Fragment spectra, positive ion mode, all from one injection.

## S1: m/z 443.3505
**S (>50%)** 165.0911 [C10H13O2+]
**M (10-50%)** 81.0700 [C6H9+] 95.0855 [C7H11+] 149.0962 [C10H13O+] 166.0944 205.1224 [C13H17O2+]
**W (<10%)** 67.0545 69.0702 [C5H9+] 83.0857 97.1012 109.1012 [C8H13+] 121.1014 123.1168 [C9H15+] 136.0759 137.1327 163.1116 [C11H15O+] 165.0550 175.1117 177.0911 [C11H13O2+] 182.0814 191.1065 [C12H15O2+] 443.3505 [C29H47O3+ (precursor)]
ID: Ion formula C29H47O3+; adduct and structure open. Estimated probability 1.00. RT = 5.5 min.
Candidates, with the chance of each: 13'-carboxy-alpha-tocopherol, Cc1c(C)c2c(c(C)c1O)CCC(C)(CCCC(C)CCCC(C)CCCC(C)C(=O)O)O2 as [M+H-H2O]+, p=14%; CC(C)=CCCC(C)=CCCC(C)=CCCC(C)(O)CCc1c(C)c(O)c(C)c(C)c1O as [M+H]+, p=13%; none of these, p=73%

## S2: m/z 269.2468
**S (>50%)** 57.0703 [C4H9+] 69.0701 [C5H9+] 71.0858 [C5H11+] 81.0700 [C6H9+] 83.0856 [C6H11+] 95.0854 [C7H11+] 97.1011 [C7H13+] 121.1012 [C9H13+] 135.1169 [C10H15+] 149.1325 233.2261 [C17H29+]
**M (10-50%)** 55.0547 [C4H7+] 85.1012 [C6H13+] 93.0698 [C7H9+] 97.0648 [C6H9O+] 107.0855 [C8H11+] 109.1012 [C8H13+] 111.1168 [C8H15+] 125.0962 [C8H13O+] 139.1118 [C9H15O+] 163.1480 251.2365 [C17H31O+]
ID: Ion formula C17H33O2+; adduct and structure open. Estimated probability 1.00. RT = 5.4 min.
Candidates for C17H34O3 [M+H-H2O]+, with the chance of each: methyl 7-hydroxyhexadecanoate, CCCCCCCCCC(O)CCCCCC(=O)OC, p=7%; methyl 10-hydroxyhexadecanoate, CCCCCCC(O)CCCCCCCCC(=O)OC, p=7%; methyl 8-hydroxyhexadecanoate, CCCCCCCCC(O)CCCCCCC(=O)OC, p=6%; methyl 6-hydroxyhexadecanoate, CCCCCCCCCCC(O)CCCCC(=O)OC, p=5%; methyl 9-hydroxyhexadecanoate, CCCCCCCC(O)CCCCCCCC(=O)OC, p=3%; none of these, p=72%

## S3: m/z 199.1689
**S (>50%)** 55.0547 [C4H7+] 69.0702 [C5H9+] 83.0856 [C6H11+] 97.1012 [C7H13+] 107.0855 [C8H11+] 163.1480 [C12H19+]
**M (10-50%)** 57.0703 [C4H9+] 67.0545 [C5H7+] 71.0857 [C5H11+] 74.0966 81.0700 [C6H9+] 93.0698 [C7H9+] 95.0855 [C7H11+] 97.0648 [C6H9O+] 100.0757 109.1012 [C8H13+] 111.0805 [C7H11O+] 121.1012 [C9H13+] 125.0962 [C8H13O+] 135.1169 [C10H15+] 164.1514 181.1587 [C12H21O+]
ID: Ion formula C12H23O2+; adduct and structure open. Estimated probability 1.00. RT = 5.5 min.
Candidates, with the chance of each: 5-Dodecanolide, CCCCCCCC1CCCC(=O)O1 as [M+H]+, p=30%; 3-hydroxylauric acid, CCCCCCCCCC(O)CC(=O)O as [M+H-H2O]+, p=3%; none of these, p=67%

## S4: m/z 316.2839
**S (>50%)** 299.2571 [C18H35O3+]
**M (10-50%)** 57.0703 [C4H9+] 67.0545 [C5H7+] 69.0701 [C5H9+] 71.0858 [C5H11+] 81.0700 [C6H9+] 83.0856 [C6H11+] 95.0855 [C7H11+] 97.1012 [C7H13+] 107.0855 [C8H11+] 109.1012 [C8H13+] 111.1168 [C8H15+] 123.1169 [C9H15+] 125.1326 133.1013 [C10H13+] 141.1275 245.2259 [C18H29+] 253.2522 [C17H33O+] 263.2363 [C18H31O+] 281.2468 [C18H33O2+] 300.2605
**W (<10%)** 147.1168 [C11H15+]
ID: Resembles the [M+NH4]+ spectrum of Neodihydroprotolichesterinic acid (CC1C(=O)OC(CCCCCCCCCC(C)(C)C)C1C(=O)O, m/z 344.2795); the precursor differs by -CO. Ion C18H38NO3+, neutral C18H34O3. The formula is firmer than the structure. RT = 5.5 min

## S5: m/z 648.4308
**S (>50%)** 103.0390 [C4H7O3+]
**M (10-50%)** 57.0703 [C4H9+] 71.0858 [C5H11+] 85.1012 [C6H13+] 87.0441 [C4H7O2+] 89.0597 [C4H9O2+] 121.0649 [C8H9O+] 131.0705 [C6H11O3+] 133.0861 [C6H13O3+] 247.2053 [C17H27O+] 291.2312 [C19H31O2+]
**W (<10%)** 59.0496 104.0423 135.0805 [C9H11O+] 147.0653 [C6H11O4+] 147.0804 [C10H11O+] 165.0911 [C10H13O2+] 175.0967 [C8H15O4+] 191.0913 [C8H15O5+] 235.1159 292.2346 447.3468
ID: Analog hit: Nonoxynol-9 | CCCCCCCCCc1ccc(OCCOCCOCCOCCOCCOCCOCCOCCOCCO)cc1 | [M+NH4]+ | delta +13.9793 | +O -H2. That gives C33H58O11 ([M+NH4]+). Probably CH2 oxidized to a carbonyl; the site is not known. The formula is firmer than the structure. RT = 5.4 min

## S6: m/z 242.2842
**S (>50%)** 242.2840 [C16H36N+ (precursor)]
**M (10-50%)** 57.0703 [C4H9+] 71.0858 [C5H11+] 85.1013 [C6H13+]
**W (<10%)** 58.0737 69.0708 72.0891 83.0864 86.1053 95.0865 99.1178
ID: Ion formula C16H36N+; adduct and structure open. Estimated probability 1.00. RT = 5.5 min

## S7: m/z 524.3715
**S (>50%)** 104.1069 [C5H14NO+] 184.0733 [C5H15NO4P+]
**M (10-50%)** 86.0964 [C5H12N+]
**W (<10%)** 60.0811 [C3H10N+] 105.1101 124.9998 [C2H6O4P+] 185.0767 506.3605 524.3713 [C26H55NO7P+ (precursor)]
ID: Fragments are those of a lysophosphatidylcholine. Mass fits LPC 18:0, C26H54NO7P, as [M+H]+. RT = 5.4 min

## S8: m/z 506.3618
**S (>50%)** 104.1069 [C5H14NO+]
**M (10-50%)** 86.0964 [C5H12N+] 124.9999 [C2H6O4P+] 181.0260 [C5H10O5P+] 184.0733 [C5H15NO4P+] 506.3607 [C26H53NO6P+ (precursor)]
**W (<10%)** 60.0811 [C3H10N+] 81.0699 95.0854 105.1102 240.0990 [C8H19NO5P+]
ID: Lipid LPC O-18:2 (C26H52NO6P, [M+H]+); chains and positions are not fixed. Estimated probability 0.93. RT = 5.3 min

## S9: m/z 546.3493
**S (>50%)** 104.1069 [C5H14NO+]
**M (10-50%)** 86.0964 [C5H12N+] 146.9818 [C2H5NaO4P+] 487.2796 [C23H45NaO7P+]
**W (<10%)** 57.0703 [C4H9+] 71.0858 [C5H11+] 89.0596 105.1102 341.3047 [C21H41O3+] 488.2830 546.3532 [C26H54NNaO7P+ (precursor)]
ID: C26H54NO7P, seen as [M+Na]+: LPC 18:0. RT = 5.5 min

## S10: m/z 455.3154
**S (>50%)** 149.0961 [C10H13O+]
**M (10-50%)** 55.0547 [C4H7+] 83.0492 [C5H7O+] 95.0855 [C7H11+] 119.0856 [C9H11+] 121.1013 [C9H13+] 150.0994 155.0103 161.1323 [C12H17+] 185.1326 [C14H17+] 187.1484 [C14H19+] 199.1483 [C15H19+] 205.1587 [C14H21O+] 233.1534 [C15H21O2+] 391.2995 [C28H39O+] 409.3100 [C28H41O2+] 410.3134 437.3045 [C29H41O3+]
**W (<10%)** 86.0964 109.1012 [C8H13+] 145.1012 [C11H13+] 191.1431 [C13H19O+]
ID: Ion formula C29H43O4+; adduct and structure open. Estimated probability 0.97. RT = 5.3 min

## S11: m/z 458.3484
**S (>50%)** 89.0597 121.0649 [C8H9O+] 133.0861 165.0910 [C10H13O2+] 315.1797 [C16H27O6+]
**M (10-50%)** 57.0703 [C4H9+] 71.0858 [C5H11+] 81.0699 [C6H9+] 85.1012 [C6H13+] 86.0965 95.0855 [C7H11+] 109.1012 [C8H13+] 119.0857 [C9H11+] 132.1021 147.0806 [C10H11O+] 177.1147 209.1171 [C12H17O3+] 247.2054 [C17H27O+] 291.2304 316.1831 396.3478 [C24H46NO3+] 441.3223 [C25H45O6+]
ID: Ion formula C25H48NO6+; adduct and structure open. Estimated probability 1.00. RT = 5.5 min

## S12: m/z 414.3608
**S (>50%)** 86.0964 [C5H12N+] 132.1021 [C6H14NO2+]
**M (10-50%)** 119.0856 [C9H11+]
**W (<10%)** 57.0704 69.0702 71.0858 81.0700 87.0997 89.0597 93.0699 95.0855 [C7H11+] 109.1013 121.0648 [C8H9O+] 121.1012 133.0862 133.1058 135.1170 165.0910 [C10H13O2+] 271.1534 350.3419 [C23H44NO+] 396.3471 [C24H46NO3+] 397.3499
ID: Ion formula C24H48NO4+; adduct and structure open. Estimated probability 1.00. RT = 5.5 min

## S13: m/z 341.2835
**S (>50%)** 323.2728 [C24H35+] 341.2834 [C24H37O+ (precursor)]
**M (10-50%)** 81.0711 [C6H9+] 85.0660 [C5H9O+] 95.0867 [C7H11+] 107.0868 109.1025 121.1013 [C9H13+] 135.1170 [C10H15+] 147.1170 [C11H15+] 149.1326 [C11H17+] 159.1168 [C12H15+] 161.1324 [C12H17+] 187.1484 [C14H19+] 213.1639 [C16H21+] 227.1794 [C17H23+] 324.2760
**W (<10%)** 93.0711 [C7H9+] 105.0700 [C8H9+] 133.1013 [C10H13+] 173.1326 [C13H17+] 201.1642 [C15H21+]
ID: Ion formula C24H37O+; adduct and structure open. Likely class: Steroids and steroid derivatives. Estimated probability 1.00. RT = 5.4 min

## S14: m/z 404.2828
**S (>50%)** 166.0533 [C5H12NO3S+] 340.2845 [C20H38NO3+]
**M (10-50%)** 56.0500 [C3H6N+] 74.0239 [C2H4NO2+] 75.0265 [C3H7S+] 126.0221 [C2H8NO3S+] 149.0267 [C5H9O3S+] 294.2781 [C19H36NO+] 341.2877
**W (<10%)** 57.0703 69.0702 [C5H9+] 81.0700 [C6H9+] 83.0856 95.0855 [C7H11+] 97.1014 102.0550 [C4H8NO2+] 109.1012 [C8H13+] 123.1169 165.0908 167.0566 168.0477 404.2827 [C21H42NO4S+ (precursor)]
ID: Likely formula C21H41NO4S ([M+H]+, ion C21H42NO4S+). Estimated probability 0.98. RT = 5.4 min.
Candidates for C21H41NO4S [M+H]+, with the chance of each: 2-(hexadecanoylamino)-4-methylsulfinylbutanoic acid, CCCCCCCCCCCCCCCC(=O)NC(CCS(C)=O)C(=O)O (in silico), p=15%; none of these, p=85%

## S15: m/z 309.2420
**S (>50%)** 81.0700 [C6H9+] 95.0855 [C7H11+] 121.1013 [C9H13+] 135.1169 [C10H15+] 277.2155 [C18H29O2+]
**M (10-50%)** 57.0703 [C4H9+] 67.0545 [C5H7+] 69.0702 [C5H9+] 71.0858 [C5H11+] 79.0543 [C6H7+] 83.0856 [C6H11+] 93.0699 [C7H9+] 97.1012 [C7H13+] 107.0855 [C8H11+] 109.1012 [C8H13+] 111.1168 [C8H15+] 133.1013 [C10H13+] 149.1326 [C11H17+] 165.1274 [C11H17O+] 278.2187 292.2628 309.2426 [C19H33O3+ (precursor)]
ID: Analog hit: FA 18:1;O methyl ester | [M+H-H2O]+ | delta +13.9793 | +O -H2. That gives C19H33O3+. Reads as CH2 oxidized to a carbonyl. The scaffold is a hypothesis. RT = 5.5 min

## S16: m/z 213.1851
**S (>50%)** 57.0703 [C4H9+] 69.0702 [C5H9+] 83.0856 [C6H11+] 95.0855 [C7H11+] 97.1012 [C7H13+] 121.1013 177.1638 [C13H21+]
**M (10-50%)** 55.0547 [C4H7+] 71.0858 [C5H11+] 81.0700 [C6H9+] 85.1012 [C6H13+] 93.0699 [C7H9+] 97.0648 [C6H9O+] 107.0855 [C8H11+] 109.1012 [C8H13+] 111.0805 [C7H11O+] 111.1169 [C8H15+] 125.0962 [C8H13O+] 135.1170 [C10H15+] 139.1118 [C9H15O+] 178.1674 195.1747 [C13H23O+]
ID: Ion formula C13H25O2+; adduct and structure open. Estimated probability 1.00. RT = 5.5 min.
Candidates, with the chance of each: 13-Hydroxytridecanoic acid, O=C(O)CCCCCCCCCCCCO as [M+H-H2O]+, p=4%; delta-Tridecalactone, CCCCCCCCC1CCCC(=O)O1 as [M+H]+, p=4%; 8-hydroxytridecanoic acid, CCCCCC(O)CCCCCCC(=O)O as [M+H-H2O]+, p=3%; none of these, p=89%

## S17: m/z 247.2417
**S (>50%)** 121.1013 [C9H13+] 135.1169 [C10H15+] 247.2416 [C18H31+ (precursor)]
**M (10-50%)** 67.0545 [C5H7+] 69.0702 [C5H9+] 79.0543 [C6H7+] 81.0700 [C6H9+] 83.0856 [C6H11+] 93.0698 [C7H9+] 95.0855 [C7H11+] 107.0855 [C8H11+] 109.1012 [C8H13+] 123.1169 [C9H15+] 124.0870 149.1325 [C11H17+] 163.1480 [C12H19+] 177.1638 [C13H21+] 191.1795 [C14H23+]
**W (<10%)** 57.0703 [C4H9+] 97.1012 [C7H13+] 136.1203 137.1326 [C10H17+]
ID: Ion formula C18H31+; adduct and structure open. Estimated probability 1.00. RT = 5.5 min

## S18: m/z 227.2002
**S (>50%)** 57.0703 [C4H9+] 69.0702 [C5H9+] 83.0856 [C6H11+] 95.0855 [C7H11+] 121.1012 [C9H13+] 135.1169 191.1796 [C14H23+]
**M (10-50%)** 55.0547 [C4H7+] 71.0858 [C5H11+] 81.0700 [C6H9+] 85.1012 [C6H13+] 93.0698 [C7H9+] 97.0648 [C6H9O+] 97.1012 [C7H13+] 107.0856 [C8H11+] 109.1012 [C8H13+] 111.0805 [C7H11O+] 111.1169 [C8H15+] 125.0963 [C8H13O+] 139.1119 [C9H15O+] 149.1325 [C11H17+] 209.1901 [C14H25O+]
ID: Ion formula C14H27O2+; adduct and structure open. Estimated probability 1.00. RT = 5.5 min

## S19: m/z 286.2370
**S (>50%)** 76.0395 [C2H6NO2+]
**M (10-50%)** 57.0703 [C4H9+] 71.0858 [C5H11+] 95.0855 [C7H11+]
**W (<10%)** 67.0546 [C5H7+] 69.0702 [C5H9+] 77.0436 81.0700 [C6H9+] 83.0856 [C6H11+] 85.1013 [C6H13+] 97.1011 [C7H13+] 105.0711 109.1012 [C8H13+] 111.1168 [C8H15+] 123.1168 [C9H15+] 137.1328 [C10H17+] 211.2057
ID: Level 2: Gly-C14:0 | C16H31NO3 | [M+H]+ | CCCCCCCCCCCCCC(=O)NCC(=O)O Chain isomers are possible. RT = 5.4 min

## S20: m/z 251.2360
**S (>50%)** 69.0702 [C5H9+] 81.0699 [C6H9+] 83.0856 [C6H11+] 95.0855 [C7H11+] 97.1012 [C7H13+] 109.1012 [C8H13+] 121.1012 [C9H13+] 135.1170 [C10H15+] 233.2260 [C17H29+] 251.2365 [C17H31O+ (precursor)]
**M (10-50%)** 55.0547 [C4H7+] 57.0703 [C4H9+] 67.0545 [C5H7+] 71.0858 [C5H11+] 93.0708 [C7H9+] 107.0855 [C8H11+] 111.1182 123.1169 [C9H15+] 137.1325 [C10H17+] 149.1326 [C11H17+] 191.1797 [C14H23+] 217.1948
ID: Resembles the [M+H-H2O]+ spectrum of FA 18:1 (m/z 265.2526); the precursor differs by -CH2. Ion formula C17H31O+. RT = 5.4 min

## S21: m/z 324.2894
**S (>50%)** 57.0703 [C4H9+] 69.0701 [C5H9+] 71.0858 [C5H11+] 81.0699 [C6H9+] 83.0856 [C6H11+] 85.1012 [C6H13+] 95.0854 [C7H11+] 97.1011 [C7H13+] 121.1012 [C9H13+] 135.1169 [C10H15+] 149.1325 [C11H17+] 247.2416 [C18H31+] 265.2520 [C18H33O+]
**M (10-50%)** 93.0698 [C7H9+] 97.0647 [C6H9O+] 107.0855 [C8H11+] 109.1012 [C8H13+] 111.1168 [C8H15+] 125.0962 [C8H13O+] 139.1118 [C9H15O+] 153.1273 [C10H17O+] 163.1479 [C12H19+]
ID: Level 3: related to FA 18:1 amide, with +C2H2O (+42.0106 Da). Formula C20H37NO2, [M+H]+. Most simply an acetyl group added, position undetermined. Treat the relationship as a lead only. RT = 5.5 min

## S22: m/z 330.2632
**S (>50%)** 76.0395 [C2H6NO2+]
**M (10-50%)** 57.0703 [C4H9+] 67.0546 [C5H7+] 69.0701 [C5H9+] 71.0857 [C5H11+] 81.0700 [C6H9+] 83.0856 [C6H11+] 91.0542 93.0709 [C7H9+] 95.0854 [C7H11+] 97.1013 [C7H13+] 107.0867 [C8H11+] 109.1024 [C8H13+] 121.1012 [C9H13+] 135.1170 [C10H15+] 203.1066 240.2723 312.2518 [C18H34NO3+]
**W (<10%)** 119.0857 123.1169 [C9H15+] 131.0872 149.1327 [C11H17+]
ID: Tentative: 3-hydroxyhexadecanoyl glycine (C18H35NO4, [M+H]+), CCCCCCCCCCCCCC(O)CC(=O)NCC(=O)O, or a close isomer. Chain isomers are possible. RT = 5.3 min

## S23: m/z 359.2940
**S (>50%)** 81.0699 [C6H9+] 95.0854 [C7H11+] 109.1012 [C8H13+] 121.1012 [C9H13+] 135.1169 [C10H15+] 149.1325 [C11H17+] 163.1479 [C12H19+] 359.2941 [C24H39O2+ (precursor)]
**M (10-50%)** 67.0545 [C5H7+] 83.0856 [C6H11+] 93.0698 [C7H9+] 107.0855 [C8H11+] 123.1168 [C9H15+] 133.1013 [C10H13+] 147.1169 [C11H15+] 177.1275 [C12H17O+] 177.1637 [C13H21+] 181.1222 [C11H17O2+] 189.1638 [C14H21+] 195.1381 [C12H19O2+] 249.1844 [C16H25O2+] 323.2727 [C24H35+]
ID: Ion formula C24H39O2+; adduct and structure open. Estimated probability 1.00. RT = 5.4 min

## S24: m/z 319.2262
**S (>50%)** 71.0858 [C5H11+] 99.0805 [C6H11O+]
**M (10-50%)** 79.0543 [C6H7+] 81.0700 [C6H9+] 91.0542 [C7H7+] 93.0700 [C7H9+] 95.0855 [C7H11+] 105.0699 [C8H9+] 107.0855 [C8H11+] 109.1013 [C8H13+] 117.0700 [C9H9+] 119.0857 [C9H11+] 121.1013 [C9H13+] 129.0717 131.0858 [C10H11+] 133.1030 145.1014 [C11H13+] 151.1119 [C10H15O+] 169.1011 187.1121 [C13H15O+] 301.2152 [C20H29O2+] 319.2253 [C20H31O3+ (precursor)]
ID: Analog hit: FA 20:4;O | [M+H-H2O]+ | delta +15.9949 | +O. That gives C20H31O3+. The formula is firmer than the structure. RT = 5.3 min

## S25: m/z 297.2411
**S (>50%)** 81.0700 [C6H9+] 95.0855 [C7H11+] 109.1012 [C8H13+]
**M (10-50%)** 55.0547 [C4H7+] 57.0703 [C4H9+] 67.0545 [C5H7+] 69.0702 [C5H9+] 71.0858 [C5H11+] 83.0856 [C6H11+] 93.0698 [C7H9+] 97.1012 [C7H13+] 99.0804 [C6H11O+] 107.0855 [C8H11+] 121.1013 [C9H13+] 123.1169 [C9H15+] 133.1013 [C10H13+] 135.1169 [C10H15+] 147.1169 [C11H15+] 149.1325 [C11H17+] 261.2206 [C18H29O+] 278.2471 279.2281
ID: Ion formula C18H33O3+; adduct and structure open. Estimated probability 1.00. RT = 5.4 min

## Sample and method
Organism or sample type: Mus musculus
Instrument: Q-Exactive
Preparation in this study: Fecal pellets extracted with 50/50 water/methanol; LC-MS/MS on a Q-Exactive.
Sample metadata: setting: In chamber; treatment: intermittent hypoxia (IHH); latitude and longitude as deposited: 32.84 N, 117.26 W; dose: 6 weeks; medium: high-fat diet; material: feces; genotype: LDLR knockout; extract: 50/50 water/methanol; cage: 5; time: collection 2
Project: Mouse Fecal Metabolites
